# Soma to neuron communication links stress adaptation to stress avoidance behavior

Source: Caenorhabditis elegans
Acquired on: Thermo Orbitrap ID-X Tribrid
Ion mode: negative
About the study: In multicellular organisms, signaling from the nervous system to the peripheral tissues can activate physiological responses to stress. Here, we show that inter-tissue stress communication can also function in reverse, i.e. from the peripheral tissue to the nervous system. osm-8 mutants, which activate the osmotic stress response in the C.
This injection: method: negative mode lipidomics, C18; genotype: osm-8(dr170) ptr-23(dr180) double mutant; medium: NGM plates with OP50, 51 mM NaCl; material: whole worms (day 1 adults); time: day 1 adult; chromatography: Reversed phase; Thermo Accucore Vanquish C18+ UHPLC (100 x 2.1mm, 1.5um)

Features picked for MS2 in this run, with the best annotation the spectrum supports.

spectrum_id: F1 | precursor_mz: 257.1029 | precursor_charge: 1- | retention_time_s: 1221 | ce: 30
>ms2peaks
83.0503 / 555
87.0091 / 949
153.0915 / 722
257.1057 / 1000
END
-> The ion is C12H17O6-.

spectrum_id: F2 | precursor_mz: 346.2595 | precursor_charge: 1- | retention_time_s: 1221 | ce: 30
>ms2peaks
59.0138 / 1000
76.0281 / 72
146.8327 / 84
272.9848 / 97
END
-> The ion is C18H36NO5-.

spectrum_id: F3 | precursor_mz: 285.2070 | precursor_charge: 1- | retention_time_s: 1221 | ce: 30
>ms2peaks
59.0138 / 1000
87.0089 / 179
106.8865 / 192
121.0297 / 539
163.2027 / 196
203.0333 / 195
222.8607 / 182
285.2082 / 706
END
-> Assigned ions: 121.0297 C7H5O2-, 87.0089 C3H3O3-, 59.0138 C2H3O2-. The ion is C16H29O4-.

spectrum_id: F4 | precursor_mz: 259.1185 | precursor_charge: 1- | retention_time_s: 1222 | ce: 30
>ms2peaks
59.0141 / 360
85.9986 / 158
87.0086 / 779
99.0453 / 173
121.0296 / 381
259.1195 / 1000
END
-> Ion C12H19O6-, likely [M-H]- of C12H20O6; structure open.

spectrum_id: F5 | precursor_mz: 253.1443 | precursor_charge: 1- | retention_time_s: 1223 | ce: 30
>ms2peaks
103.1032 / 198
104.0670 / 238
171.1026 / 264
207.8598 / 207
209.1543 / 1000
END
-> Fragment formulas: 209.1543 C13H21O2-, 171.1026 C9H15O3-. The ion is C14H21O4-.

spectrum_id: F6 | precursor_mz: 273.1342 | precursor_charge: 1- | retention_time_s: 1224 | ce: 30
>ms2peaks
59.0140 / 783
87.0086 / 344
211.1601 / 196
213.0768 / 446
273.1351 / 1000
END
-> The ion is C13H21O6-.

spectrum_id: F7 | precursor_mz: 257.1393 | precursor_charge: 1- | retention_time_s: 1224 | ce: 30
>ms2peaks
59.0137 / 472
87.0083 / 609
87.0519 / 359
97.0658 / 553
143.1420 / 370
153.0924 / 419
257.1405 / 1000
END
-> Peaks explained: 97.0658 C6H9O-, 87.0083 C3H3O3-, 59.0137 C2H3O2-. The ion is C13H21O5-.

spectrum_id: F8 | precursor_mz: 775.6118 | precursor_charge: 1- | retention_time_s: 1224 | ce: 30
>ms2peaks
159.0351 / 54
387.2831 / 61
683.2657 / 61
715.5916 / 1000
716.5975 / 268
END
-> No confident match or formula.

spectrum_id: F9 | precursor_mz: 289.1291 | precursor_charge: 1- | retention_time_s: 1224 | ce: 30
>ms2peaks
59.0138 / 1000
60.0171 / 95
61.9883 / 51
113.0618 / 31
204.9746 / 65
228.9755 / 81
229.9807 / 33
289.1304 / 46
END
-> The ion is C13H21O7-. This ion alone may not settle the call.

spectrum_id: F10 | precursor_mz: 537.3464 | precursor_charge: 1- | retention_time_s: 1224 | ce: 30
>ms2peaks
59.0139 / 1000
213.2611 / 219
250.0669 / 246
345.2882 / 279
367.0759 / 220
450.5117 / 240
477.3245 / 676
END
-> Unassigned.

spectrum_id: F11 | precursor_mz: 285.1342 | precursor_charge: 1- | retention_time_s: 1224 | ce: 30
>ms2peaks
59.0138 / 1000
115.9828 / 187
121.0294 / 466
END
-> The ion is C14H21O6-.

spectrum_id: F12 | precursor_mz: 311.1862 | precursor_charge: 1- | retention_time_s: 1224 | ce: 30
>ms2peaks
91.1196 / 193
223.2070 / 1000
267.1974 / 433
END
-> Fragments: 267.1974 C16H27O3-, 223.2070 C15H27O-. The ion is C17H27O5-.

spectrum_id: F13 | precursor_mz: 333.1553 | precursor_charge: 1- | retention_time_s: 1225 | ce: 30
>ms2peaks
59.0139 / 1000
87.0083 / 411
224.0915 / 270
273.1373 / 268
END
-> Main product ions: 87.0083 C3H3O3-, 59.0139 C2H3O2-. The ion is C15H25O8-.

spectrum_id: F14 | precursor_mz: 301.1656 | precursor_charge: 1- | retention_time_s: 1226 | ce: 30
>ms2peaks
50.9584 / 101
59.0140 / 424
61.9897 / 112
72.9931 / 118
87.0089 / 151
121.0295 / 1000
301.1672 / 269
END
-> Peaks explained: 121.0295 C7H5O2-, 87.0089 C3H3O3-, 72.9931 C2HO3-, 59.0140 C2H3O2-. The ion is C15H25O6-.

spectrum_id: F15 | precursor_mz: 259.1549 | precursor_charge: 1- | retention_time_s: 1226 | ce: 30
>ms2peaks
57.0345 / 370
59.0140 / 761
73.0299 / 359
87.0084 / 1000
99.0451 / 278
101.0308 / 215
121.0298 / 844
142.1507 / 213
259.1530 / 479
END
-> The ion is C13H23O5-.

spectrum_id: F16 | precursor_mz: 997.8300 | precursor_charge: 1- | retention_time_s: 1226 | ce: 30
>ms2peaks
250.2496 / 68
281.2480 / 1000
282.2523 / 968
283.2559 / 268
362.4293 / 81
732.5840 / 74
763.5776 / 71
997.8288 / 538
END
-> No confident match or formula.

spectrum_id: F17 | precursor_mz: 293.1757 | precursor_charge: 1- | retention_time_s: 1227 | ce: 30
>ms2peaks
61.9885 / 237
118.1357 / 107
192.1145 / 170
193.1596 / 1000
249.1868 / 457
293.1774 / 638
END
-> The ion is C17H25O4-.

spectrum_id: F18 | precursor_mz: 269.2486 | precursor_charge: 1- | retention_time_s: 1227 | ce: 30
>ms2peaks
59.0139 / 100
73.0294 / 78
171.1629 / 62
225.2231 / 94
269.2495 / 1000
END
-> Peaks explained: 225.2231 C15H29O-, 73.0294 C3H5O2-, 59.0139 C2H3O2-. The ion is C17H33O2-. May be an in-source fragment.

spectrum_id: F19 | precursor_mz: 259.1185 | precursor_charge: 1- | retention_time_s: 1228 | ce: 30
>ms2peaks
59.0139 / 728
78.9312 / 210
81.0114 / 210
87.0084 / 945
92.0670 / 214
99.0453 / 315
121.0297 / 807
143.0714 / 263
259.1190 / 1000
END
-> The ion is C12H19O6-.

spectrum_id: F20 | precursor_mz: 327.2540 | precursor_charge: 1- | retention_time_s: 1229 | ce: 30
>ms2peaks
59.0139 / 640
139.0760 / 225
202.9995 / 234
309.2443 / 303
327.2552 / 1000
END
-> The ion is C19H35O4-.
